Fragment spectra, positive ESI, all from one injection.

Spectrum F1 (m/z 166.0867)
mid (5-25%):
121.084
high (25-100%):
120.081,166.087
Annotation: Best structure, with high confidence: Phenylalanine, NC(Cc1ccccc1)C(=O)O (C9H11NO2, [M+H]+). Likely class: Carboxylic acids and derivatives. Observed at 0.8 min.
Annotated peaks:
  120.081: C8H10N+ phenylalanine immonium
  166.087: C9H12NO2+ (precursor)
Structure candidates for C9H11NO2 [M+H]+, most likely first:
  Phenylalanine, NC(Cc1ccccc1)C(=O)O, p=0.91
  none of these, p=0.09

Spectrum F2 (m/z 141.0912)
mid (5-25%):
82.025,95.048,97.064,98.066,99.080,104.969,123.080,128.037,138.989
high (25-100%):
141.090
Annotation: The ion is C8H13O2+. Observed at 0.9 min.
Annotated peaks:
  95.048: C6H7O+ loss of C2H6O
  97.064: C6H9O+ loss of C2H4O
  99.080: C6H11O+ loss of C2H2O
  123.080: C8H11O+ loss of H2O
  141.090: C8H13O2+ (precursor)
Structure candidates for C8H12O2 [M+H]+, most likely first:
  7a-methyl-2,3,3a,4-tetrahydrofuro[2,3-b]pyran, CC12OC=CCC1CCO2, p=0.07
  9-methyl-1,4-dioxaspiro[4.4]non-8-ene, CC1=CCCC12OCCO2, p=0.07
  1-methyl-8-oxabicyclo[3.2.1]oct-6-en-3-ol, CC12C=CC(CC(O)C1)O2, p=0.06
  none of these, p=0.80

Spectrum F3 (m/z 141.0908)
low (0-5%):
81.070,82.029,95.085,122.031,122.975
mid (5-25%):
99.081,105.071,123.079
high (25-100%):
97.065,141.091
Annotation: The ion is C8H13O2+. Observed at 1.1 min.
Annotated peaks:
  81.070: C6H9+ loss of C2H4O2
  95.085: C7H11+ loss of CH2O2
  97.065: C6H9O+ loss of C2H4O
  99.081: C6H11O+ loss of C2H2O
  105.071: C8H9+ loss of 2 H2O
  123.079: C8H11O+ loss of H2O
  141.091: C8H13O2+ (precursor)

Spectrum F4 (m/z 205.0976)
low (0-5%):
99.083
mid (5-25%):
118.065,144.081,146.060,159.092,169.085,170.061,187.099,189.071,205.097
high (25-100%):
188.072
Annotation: Tentative: Tryptophan (C11H12N2O2, [M+H]+), NC(Cc1c[nH]c2ccccc12)C(=O)O, or a close isomer. The isomer O=C(O)CNCc1c[nH]c2ccccc12 fits about as well. Compound class: Organoheterocyclic compounds > Indoles and derivatives. Observed at 1.1 min.
Annotated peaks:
  118.065: C8H8N+ loss of C3H5NO2
  144.081: C10H10N+ loss of CH3NO2
  146.060: C9H8NO+ loss of C2H5NO
  159.092: C10H11N2+ loss of CH2O2
  170.061: C11H8NO+ loss of H2O + NH3
  188.072: C11H10NO2+ loss of NH3
  205.097: C11H13N2O2+ (precursor)

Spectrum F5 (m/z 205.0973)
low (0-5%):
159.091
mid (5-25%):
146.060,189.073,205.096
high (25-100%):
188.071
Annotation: [M+H]+, C11H12N2O2, NC(Cc1c[nH]c2ccccc12)C(=O)O, Tryptophan [level 2] Alternative with the same formula: O=C(O)CNCc1c[nH]c2ccccc12. Belongs to Indoles and derivatives. Observed at 1.2 min.
Annotated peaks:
  146.060: C9H8NO+ loss of C2H5NO
  159.091: C10H11N2+ loss of CH2O2
  188.071: C11H10NO2+ loss of NH3
  205.096: C11H13N2O2+ (precursor)

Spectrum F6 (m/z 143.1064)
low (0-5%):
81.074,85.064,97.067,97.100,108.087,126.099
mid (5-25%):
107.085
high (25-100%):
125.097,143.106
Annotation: Ion C8H15O2+, likely [M+H]+ of C8H14O2; structure open. Likely class: Lactones. Observed at 1.2 min.
Annotated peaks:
  85.064: C5H9O+ loss of C3H6O
  97.100: C7H13+ loss of CH2O2
  107.085: C8H11+ loss of 2 H2O
  125.097: C8H13O+ loss of H2O
  143.106: C8H15O2+ (precursor)
Structure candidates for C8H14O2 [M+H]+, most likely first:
  CCCC1CCCC(=O)O1, p=0.23
  gamma-Octanolactone, CCCCC1CCC(=O)O1, p=0.12
  none of these, p=0.65

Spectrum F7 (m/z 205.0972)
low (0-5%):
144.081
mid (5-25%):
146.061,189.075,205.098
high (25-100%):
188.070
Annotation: Level 2: Tryptophan | C11H12N2O2 | [M+H]+ | C(=O)(O)C(N)Cc1c[nH]c2ccccc12 Alternative with the same formula: O=C(O)CNCc1c[nH]c2ccccc12. Belongs to Organoheterocyclic compounds / Indoles and derivatives. Observed at 1.2 min.
Annotated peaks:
  144.081: C10H10N+ loss of CH3NO2
  146.061: C9H8NO+ loss of C2H5NO
  188.070: C11H10NO2+ loss of NH3
  205.098: C11H13N2O2+ (precursor)

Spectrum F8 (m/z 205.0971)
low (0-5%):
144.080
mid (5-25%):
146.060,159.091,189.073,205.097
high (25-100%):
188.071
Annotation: Neutral formula C11H12N2O2 ([M+H]+); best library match Tryptophan, SMILES NC(Cc1c[nH]c2ccccc12)C(=O)O. The spectrum does not separate it from O=C(O)CNCc1c[nH]c2ccccc12. (Indoles and derivatives). Observed at 1.3 min.
Annotated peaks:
  144.080: C10H10N+ loss of CH3NO2
  146.060: C9H8NO+ loss of C2H5NO
  159.091: C10H11N2+ loss of CH2O2
  188.071: C11H10NO2+ loss of NH3
  205.097: C11H13N2O2+ (precursor)

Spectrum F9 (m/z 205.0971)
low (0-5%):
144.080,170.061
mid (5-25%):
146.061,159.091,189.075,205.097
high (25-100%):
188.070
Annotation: Neutral formula C11H12N2O2 ([M+H]+); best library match Tryptophan, SMILES NC(Cc1c[nH]c2ccccc12)C(=O)O. Could also be O=C(O)CNCc1c[nH]c2ccccc12. (Organoheterocyclic compounds / Indoles and derivatives). Observed at 1.3 min.
Annotated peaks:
  144.080: C10H10N+ loss of CH3NO2
  146.061: C9H8NO+ loss of C2H5NO
  159.091: C10H11N2+ loss of CH2O2
  170.061: C11H8NO+ loss of H2O + NH3
  188.070: C11H10NO2+ loss of NH3
  205.097: C11H13N2O2+ (precursor)

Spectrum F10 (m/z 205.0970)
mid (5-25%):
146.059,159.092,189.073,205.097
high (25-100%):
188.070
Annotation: C11H12N2O2, seen as [M+H]+. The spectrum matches Tryptophan, NC(Cc1c[nH]c2ccccc12)C(=O)O (MSI level 2). Ambiguous: O=C(O)CNCc1c[nH]c2ccccc12 fits too. Class: Indoles and derivatives. Observed at 1.3 min.
Annotated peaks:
  146.059: C9H8NO+ loss of C2H5NO
  159.092: C10H11N2+ loss of CH2O2
  188.070: C11H10NO2+ loss of NH3
  205.097: C11H13N2O2+ (precursor)

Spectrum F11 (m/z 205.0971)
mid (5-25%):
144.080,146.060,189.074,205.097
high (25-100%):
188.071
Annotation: The ion is C11H13N2O2+. Likely class: Indoles and derivatives. Observed at 1.3 min.
Annotated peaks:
  144.080: C10H10N+ loss of CH3NO2
  146.060: C9H8NO+ loss of C2H5NO
  188.071: C11H10NO2+ loss of NH3
  205.097: C11H13N2O2+ (precursor)

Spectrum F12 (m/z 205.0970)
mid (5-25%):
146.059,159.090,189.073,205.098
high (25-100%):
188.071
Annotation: Putatively Tryptophan (C11H12N2O2, [M+H]+): O=C(O)C(N)Cc1c[nH]c2ccccc12 Ambiguous: O=C(O)CNCc1c[nH]c2ccccc12 fits too. (Organoheterocyclic compounds > Indoles and derivatives). Observed at 1.4 min.
Annotated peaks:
  146.059: C9H8NO+ loss of C2H5NO
  188.071: C11H10NO2+ loss of NH3
  205.098: C11H13N2O2+ (precursor)

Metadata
Species named by the depositors: Homo sapiens
Instrument: maXis
Preparation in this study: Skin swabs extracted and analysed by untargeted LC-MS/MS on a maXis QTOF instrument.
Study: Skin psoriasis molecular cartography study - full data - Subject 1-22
Keywords: Skin, Psoriasis
